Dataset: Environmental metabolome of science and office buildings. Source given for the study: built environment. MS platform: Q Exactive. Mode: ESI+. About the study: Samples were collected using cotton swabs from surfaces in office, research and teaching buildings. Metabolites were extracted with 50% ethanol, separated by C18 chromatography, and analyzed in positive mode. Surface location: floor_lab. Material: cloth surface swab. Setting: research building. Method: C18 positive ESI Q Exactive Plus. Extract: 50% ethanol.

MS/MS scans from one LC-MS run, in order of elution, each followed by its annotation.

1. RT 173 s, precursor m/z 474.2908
strong (>30%): 103.0389 [C4H7O3+] 89.0596 [C4H9O2+] 133.0859 [C6H13O3+] 87.0440 [C4H7O2+] 429.2326 [C18H37O11+] 474.2893 [C20H44NO11+ (precursor)]
medium (5-30%): 177.1120 [C8H17O4+] 131.0702 [C6H11O3+] 147.0650 [C6H11O4+] 191.0914 [C8H15O5+] 235.1174 [C10H19O6+] 175.0964 [C8H15O4+] 113.0596 [C6H9O2+] 430.2356
C20H44NO11+; most likely C20H40O11 as [M+NH4]+. No structure assigned. (p = 0.97).
Chance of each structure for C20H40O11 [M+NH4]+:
  0.19 CCOC(=O)COCCOCCOCCOCCOCCOCCOCCOCCO (in silico)
  0.81 other

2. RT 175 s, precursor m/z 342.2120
strong (>30%): 87.0440 [C4H7O2+] 181.0494 [C9H9O4+]
medium (5-30%): 89.0596 [C4H9O2+] 114.0913 59.0494 [C3H7O+] 163.0752 [C10H11O2+] 103.0753 [C5H11O2+] 133.0858 [C6H13O3+] 103.0390 [C4H7O3+] 100.0756 242.1384 [C12H20NO4+] 226.1438 [C12H20NO3+] 325.1847 [C14H29O8+] 105.0335 [C7H5O+]
Ion formula C14H32NO8+; adduct and structure open. (p = 0.98)

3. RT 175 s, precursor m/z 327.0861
strong (>30%): 175.0389 [C10H7O3+] 327.0859 [C18H15O6+ (precursor)]
medium (5-30%): 205.0494 [C11H9O4+] 123.0439 [C7H7O2+] 177.0545 [C10H9O3+] 89.0596 147.0439 [C9H7O2+] 189.0545 [C11H9O3+] 217.0493 [C12H9O4+] 163.0388 [C9H7O3+] 309.0756 [C18H13O5+] 133.0859 176.0423
Ion formula C18H15O6+; adduct and structure open. Likely class: Flavonoids. (p = 1.00)

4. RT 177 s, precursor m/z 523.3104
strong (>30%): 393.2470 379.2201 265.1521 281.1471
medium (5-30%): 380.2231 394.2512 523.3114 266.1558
Unknown.

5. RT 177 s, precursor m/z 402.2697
strong (>30%): 89.0597 [C4H9O2+] 133.0859 [C6H13O3+]
medium (5-30%): 385.2430 [C17H37O9+] 177.1121 [C8H17O4+] 87.0440 [C4H7O2+] 327.2010 [C14H31O8+] 283.1753 [C12H27O7+] 59.0494 [C3H7O+]
weak (<5%): 147.1016 [C7H15O3+] 103.0754 [C5H11O2+]
C17H40NO9+; most likely C17H36O9 as [M+NH4]+. No structure assigned. (p = 0.96).
Chance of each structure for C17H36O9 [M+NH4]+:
  0.23 COCCOCCOCCOCCOCCOCCOCCOCCO
  0.06 OCCOCCOCCOCCCOCCOCCOCCOCCO (in silico)
  0.03 OCCOCCOCCCOCCOCCOCCOCCOCCO (in silico)
  0.68 other

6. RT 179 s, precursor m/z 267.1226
strong (>30%): 249.1119 [C14H17O4+]
medium (5-30%): 187.0753 [C12H11O2+] 159.0803 [C11H11O+] 250.1153 189.0909 [C12H13O2+] 204.0780 131.0855 [C10H11+]
weak (<5%): 219.1013 [C13H15O3+] 231.1015 [C14H15O3+]
C14H19O5+; most likely C14H18O5 as [M+H]+. No structure assigned. (p = 0.95)

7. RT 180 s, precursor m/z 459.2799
strong (>30%): 89.0596 [C4H9O2+] 133.0858 [C6H13O3+]
medium (5-30%): 177.1120 [C8H17O4+] 87.0440 [C4H7O2+]
Tentative: decaethylene glycol (C20H42O11, [M+H]+), OCCOCCOCCOCCOCCOCCOCCOCCOCCOCCO, or a close isomer. Class: Organic oxygen compounds / Organooxygen compounds.

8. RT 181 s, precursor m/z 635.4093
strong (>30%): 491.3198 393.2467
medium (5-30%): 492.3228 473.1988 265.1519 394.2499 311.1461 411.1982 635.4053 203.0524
No annotation.

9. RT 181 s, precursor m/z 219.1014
strong (>30%): 219.1013 [C13H15O3+ (precursor)] 189.0908 [C12H13O2+]
medium (5-30%): 201.0909 [C13H13O2+] 159.0803 [C11H11O+] 174.0674 [C11H10O2+•] 131.0854 [C10H11+] 157.0647 [C11H9O+] 141.0697 [C11H9+] 169.0645 [C12H9O+] 175.0750 [C11H11O2+] 191.1065 [C12H15O2+] 187.0752 [C12H11O2+] 129.0697 [C10H9+]
weak (<5%): 186.0674
Ion formula C13H15O3+; adduct and structure open. (p = 1.00)

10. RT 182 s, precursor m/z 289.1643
strong (>30%): 217.1221 [C14H17O2+] 235.1326 [C14H19O3+] 121.0647 [C8H9O+] 253.1432 [C14H21O4+] 193.1223 [C12H17O2+] 211.1327 [C12H19O3+]
medium (5-30%): 147.1167 [C11H15+] 199.1115 [C14H15O+] 175.1116 [C12H15O+] 139.0752 [C8H11O2+] 207.1377 [C13H19O2+] 189.1274 [C13H17O+] 165.1273 [C11H17O+] 109.0647 [C7H9O+]
C14H25O6+; most likely C14H24O6 as [M+H]+. No structure assigned. (p = 0.99).
Chance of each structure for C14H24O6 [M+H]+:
  0.30 3,10-dihydroxy-4,9-dimethyldodec-6-enedioic acid, CC(CC=CCC(C)C(O)CC(=O)O)C(O)CC(=O)O
  0.70 other

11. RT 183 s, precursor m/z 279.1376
strong (>30%): 279.1378 [C19H19O2+ (precursor)] 225.0907 [C15H13O2+] 211.0751 [C14H11O2+] 237.0907 [C16H13O2+]
medium (5-30%): 199.0753 [C13H11O2+] 131.0491 [C9H7O+] 107.0490 [C7H7O+] 117.0698 [C9H9+] 238.0952 135.0803 [C9H11O+] 223.0752 [C15H11O2+]
weak (<5%): 261.1276 [C19H17O+] 226.0942 251.1064 [C17H15O2+]
Ion formula C19H19O2+; adduct and structure open. (p = 0.99)

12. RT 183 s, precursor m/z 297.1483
strong (>30%): 279.1376 [C19H19O2+] 211.0751 [C14H11O2+] 225.0907 [C15H13O2+] 237.0907 [C16H13O2+] 131.0491 [C9H7O+]
medium (5-30%): 241.0856 [C15H13O3+] 107.0490 [C7H7O+] 199.0753 [C13H11O2+] 132.0571 [C9H8O+•] 161.0959 [C11H13O+] 280.1411 133.0648 [C9H9O+] 297.1450 [C19H21O3+ (precursor)] 212.0785
Ion formula C19H21O3+; adduct and structure open. (p = 1.00)
